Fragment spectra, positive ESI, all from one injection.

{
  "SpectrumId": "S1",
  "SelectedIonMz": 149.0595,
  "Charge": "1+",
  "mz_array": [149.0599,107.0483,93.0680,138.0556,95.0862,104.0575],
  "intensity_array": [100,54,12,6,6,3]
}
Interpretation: Ion formula C9H9O2+; adduct and structure open. Possibly formed in the source. Eluted at 2.5 min.
Fragment ions: 149.0599 C9H9O2+ precursor; 107.0483 C7H7O+ (C2H2O lost)

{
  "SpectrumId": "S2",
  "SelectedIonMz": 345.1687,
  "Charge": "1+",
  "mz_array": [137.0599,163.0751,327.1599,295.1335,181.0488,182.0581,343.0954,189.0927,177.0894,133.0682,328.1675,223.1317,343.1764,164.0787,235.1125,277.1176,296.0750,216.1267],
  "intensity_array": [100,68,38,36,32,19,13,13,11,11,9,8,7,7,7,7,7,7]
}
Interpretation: Ion formula C20H25O5+; adduct and structure open. Eluted at 3.0 min.
Possible structures (probability): 7% Secoisolariciresinol, COc1cc(CC(CO)C(CO)Cc2ccc(O)c(OC)c2)ccc1O as [M+H-H2O]+; 5% 3,4-Divanillyltetrahydrofuran, COc1cc(CC2COCC2Cc2ccc(O)c(OC)c2)ccc1O as [M+H]+; 88% none of these
Fragment ions: 327.1599 C20H23O4+ (H2O lost); 295.1335 C19H19O3+ (CH6O2 lost); 235.1125 C17H15O+; 223.1317 C13H19O3+; 181.0488 C9H9O4+; 177.0894 C11H13O2+; 163.0751 C10H11O2+; 137.0599 C8H9O2+

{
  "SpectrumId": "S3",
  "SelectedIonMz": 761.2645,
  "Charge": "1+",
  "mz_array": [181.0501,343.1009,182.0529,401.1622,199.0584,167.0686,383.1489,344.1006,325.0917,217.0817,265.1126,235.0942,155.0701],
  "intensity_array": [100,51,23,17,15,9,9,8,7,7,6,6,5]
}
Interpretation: Ion formula C37H45O17+; adduct and structure open. Class: Lignan glycosides. Eluted at 3.6 min.
Fragment ions: 401.1622 C15H29O12+; 383.1489 C22H23O6+; 343.1009 C15H19O9+; 325.0917 C15H17O8+; 235.0942 C13H15O4+; 199.0584 C9H11O5+; 181.0501 C9H9O4+; 167.0686 C9H11O3+; 155.0701 C8H11O3+

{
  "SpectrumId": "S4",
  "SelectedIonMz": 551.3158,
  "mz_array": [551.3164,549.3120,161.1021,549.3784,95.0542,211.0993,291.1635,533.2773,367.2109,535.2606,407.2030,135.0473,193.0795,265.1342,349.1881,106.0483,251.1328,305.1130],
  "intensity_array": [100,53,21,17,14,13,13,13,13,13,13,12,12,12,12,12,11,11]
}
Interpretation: Unknown. Eluted at 4.2 min.

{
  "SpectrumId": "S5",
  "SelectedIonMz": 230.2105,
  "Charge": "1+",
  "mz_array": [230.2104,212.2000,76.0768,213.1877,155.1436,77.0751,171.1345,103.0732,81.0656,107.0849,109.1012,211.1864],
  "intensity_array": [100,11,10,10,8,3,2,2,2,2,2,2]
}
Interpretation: Ion C13H28NO2+, likely [M+H]+ of C13H27NO2; structure open. Class: Fatty Acyls. Eluted at 4.8 min.
Possible structures for C13H27NO2 [M+H]+ (probability): 51% N-(2-hydroxypropyl)decanamide, CCCCCCCCCC(=O)NCC(C)O; 49% none of these
Fragment ions: 230.2104 C13H28NO2+ precursor; 212.2000 C13H26NO+ (H2O lost); 155.1436 C10H19O+ (C3H9NO lost); 109.1012 C8H13+; 107.0849 C8H11+; 76.0768 C3H10NO+

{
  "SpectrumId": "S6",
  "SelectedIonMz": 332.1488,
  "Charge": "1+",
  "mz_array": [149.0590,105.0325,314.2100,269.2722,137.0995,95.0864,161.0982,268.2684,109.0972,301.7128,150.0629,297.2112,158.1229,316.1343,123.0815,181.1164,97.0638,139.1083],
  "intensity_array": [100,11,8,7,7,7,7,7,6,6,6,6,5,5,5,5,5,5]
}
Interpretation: Ion formula C18H22NO5+; adduct and structure open. Eluted at 5.5 min.
Fragment ions: 149.0590 C9H9O2+; 123.0815 C8H11O+; 105.0325 C7H5O+; 97.0638 C6H9O+; 95.0864 C7H11+

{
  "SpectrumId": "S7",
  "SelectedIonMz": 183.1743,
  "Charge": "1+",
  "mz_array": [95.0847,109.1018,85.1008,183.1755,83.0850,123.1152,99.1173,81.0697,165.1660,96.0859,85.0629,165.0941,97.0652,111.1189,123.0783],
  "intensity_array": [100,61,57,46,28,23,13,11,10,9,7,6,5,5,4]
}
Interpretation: Ion formula C12H23O+; adduct and structure open. Eluted at 6.3 min.
Fragment ions: 183.1755 C12H23O+ precursor; 109.1018 C8H13+ (C4H10O lost); 99.1173 C7H15+ (C5H8O lost); 97.0652 C6H9O+ (C6H14 lost); 95.0847 C7H11+ (C5H12O lost); 85.1008 C6H13+ (C6H10O lost); 83.0850 C6H11+; 81.0697 C6H9+

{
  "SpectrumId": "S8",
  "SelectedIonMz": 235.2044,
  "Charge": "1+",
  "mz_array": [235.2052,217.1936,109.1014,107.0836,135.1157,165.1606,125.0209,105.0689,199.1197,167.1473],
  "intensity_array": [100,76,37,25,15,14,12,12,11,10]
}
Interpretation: Ion formula C16H27O+; adduct and structure open. Eluted at 6.8 min.
Possible structures for C16H26O [M+H]+ (probability): 12% CC1=CC(O)CC(CC2CC=C(C)C2(C)C)C1; 7% 4-(1-adamantyl)cyclohexan-1-ol, OC1CCC(C23CC4CC(CC(C4)C2)C3)CC1; 6% C=C1CC2(C)OC3(CC2C(C)C)C(C)CCC13; 75% none of these
Fragment ions: 235.2052 C16H27O+ precursor; 217.1936 C16H25+ (H2O lost); 135.1157 C10H15+; 109.1014 C8H13+; 105.0689 C8H9+

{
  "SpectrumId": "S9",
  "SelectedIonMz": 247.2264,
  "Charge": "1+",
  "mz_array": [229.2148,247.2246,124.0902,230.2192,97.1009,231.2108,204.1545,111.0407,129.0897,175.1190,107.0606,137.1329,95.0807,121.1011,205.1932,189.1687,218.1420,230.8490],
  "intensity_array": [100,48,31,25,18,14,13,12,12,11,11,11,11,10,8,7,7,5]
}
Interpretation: Ion formula C14H31O3+; adduct and structure open. Eluted at 7.0 min.
Possible structures for C14H30O3 [M+H]+ (probability): 32% Hydroxycitronellal diethyl acetal, CCOC(CC(C)CCCC(C)(C)O)OCC; 68% none of these
Fragment ions: 247.2246 C14H31O3+ precursor; 229.2148 C14H29O2+ (H2O lost); 129.0897 C7H13O2+; 121.1011 C9H13+; 97.1009 C7H13+

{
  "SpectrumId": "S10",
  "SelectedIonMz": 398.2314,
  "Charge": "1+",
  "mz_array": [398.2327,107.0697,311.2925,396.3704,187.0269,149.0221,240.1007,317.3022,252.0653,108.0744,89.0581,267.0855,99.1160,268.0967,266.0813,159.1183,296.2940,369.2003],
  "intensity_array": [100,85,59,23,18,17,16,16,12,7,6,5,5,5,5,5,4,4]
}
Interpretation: [M+H]+ of C24H31NO4: Diethylamino hydroxybenzoyl hexyl benzoate, CCCCCCOC(=O)c1ccccc1C(=O)c1ccc(N(CC)CC)cc1O, or an isomer much like it. Class: Benzene and substituted derivatives. Eluted at 7.1 min.
Possible structures for C24H31NO4 [M+H]+ (probability): 42% Diethylamino hydroxybenzoyl hexyl benzoate, CCCCCCOC(=O)c1ccccc1C(=O)c1ccc(N(CC)CC)cc1O; 7% hexyl 2-[3-(diethylamino)-2-hydroxybenzoyl]benzoate, CCCCCCOC(=O)c1ccccc1C(=O)c1cccc(N(CC)CC)c1O; 51% none of these
Fragment ions: 398.2327 C24H32NO4+ precursor; 268.0967 C16H14NO3+; 240.1007 C15H14NO2+; 149.0221 C8H5O3+; 107.0697 C4H11O3+; 99.1160 C7H15+

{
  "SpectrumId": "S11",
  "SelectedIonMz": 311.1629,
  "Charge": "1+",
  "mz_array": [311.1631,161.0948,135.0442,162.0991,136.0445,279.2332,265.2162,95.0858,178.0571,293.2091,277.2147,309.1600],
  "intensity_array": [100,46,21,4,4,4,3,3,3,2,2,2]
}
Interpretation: [M+H]+ of C20H22O3: Avobenzone, COc1ccc(C(=O)CC(=O)c2ccc(C(C)(C)C)cc2)cc1. Class: Linear 1,3-diarylpropanoids. Eluted at 7.2 min.
Possible structures for C20H22O3 [M+H]+ (probability): 92% Avobenzone, COc1ccc(C(=O)CC(=O)c2ccc(C(C)(C)C)cc2)cc1; 8% none of these
Fragment ions: 311.1631 C20H23O3+ precursor; 161.0948 C11H13O+; 135.0442 C8H7O2+ methylenedioxybenzyl or methoxybenzoyl; 95.0858 C7H11+

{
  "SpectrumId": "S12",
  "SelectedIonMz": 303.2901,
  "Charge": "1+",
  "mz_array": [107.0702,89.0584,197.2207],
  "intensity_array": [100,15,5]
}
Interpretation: Ion C18H39O3+, likely [M+H]+ of C18H38O3; structure open. Eluted at 7.4 min.
Possible structures for C18H38O3 [M+H]+ (probability): 52% 2-(2-tetradecoxyethoxy)ethanol, CCCCCCCCCCCCCCOCCOCCO; 48% none of these
Fragment ions: 107.0702 C4H11O3+

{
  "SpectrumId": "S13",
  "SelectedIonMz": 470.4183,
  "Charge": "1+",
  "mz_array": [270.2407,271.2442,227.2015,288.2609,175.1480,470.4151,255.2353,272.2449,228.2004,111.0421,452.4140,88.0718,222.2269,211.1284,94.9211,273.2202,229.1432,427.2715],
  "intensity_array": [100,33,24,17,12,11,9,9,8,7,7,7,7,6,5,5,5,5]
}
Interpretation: Ion formula C28H56NO4+; adduct and structure open. Eluted at 8.7 min.
Fragment ions: 470.4151 C28H56NO4+ precursor; 270.2407 C16H32NO2+; 229.1432 C12H21O4+; 227.2015 C14H27O2+; 175.1480 C13H19+

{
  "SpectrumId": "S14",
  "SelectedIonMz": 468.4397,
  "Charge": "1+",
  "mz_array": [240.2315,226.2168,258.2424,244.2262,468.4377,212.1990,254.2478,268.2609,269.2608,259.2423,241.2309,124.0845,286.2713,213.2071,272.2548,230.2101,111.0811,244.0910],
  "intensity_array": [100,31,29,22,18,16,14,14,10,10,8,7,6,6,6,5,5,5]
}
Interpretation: Ion C29H58NO3+, likely [M+H]+ of C29H57NO3; structure open. Class: Fatty Acyls. Eluted at 9.3 min.
Fragment ions: 468.4377 C29H58NO3+ precursor; 286.2713 C17H36NO2+; 268.2609 C17H34NO+; 258.2424 C15H32NO2+; 254.2478 C16H32NO+; 244.2262 C14H30NO2+; 240.2315 C15H30NO+; 230.2101 C13H28NO2+; 226.2168 C14H28NO+; 212.1990 C13H26NO+; 111.0811 C7H11O+

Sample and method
Organism or sample type: Homo sapiens
Mass spectrometer: maXis
Preparation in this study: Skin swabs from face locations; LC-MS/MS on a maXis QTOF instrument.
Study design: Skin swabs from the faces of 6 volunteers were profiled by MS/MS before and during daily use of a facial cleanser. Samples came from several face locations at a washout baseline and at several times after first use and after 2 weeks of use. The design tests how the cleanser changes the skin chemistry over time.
Material: facial skin swab
Time: day 1, 8 hours after first use
Treatment: Colgate facial cleanser
Project: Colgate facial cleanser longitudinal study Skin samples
Keywords: Facial cleanser, skin, temporal
Accession: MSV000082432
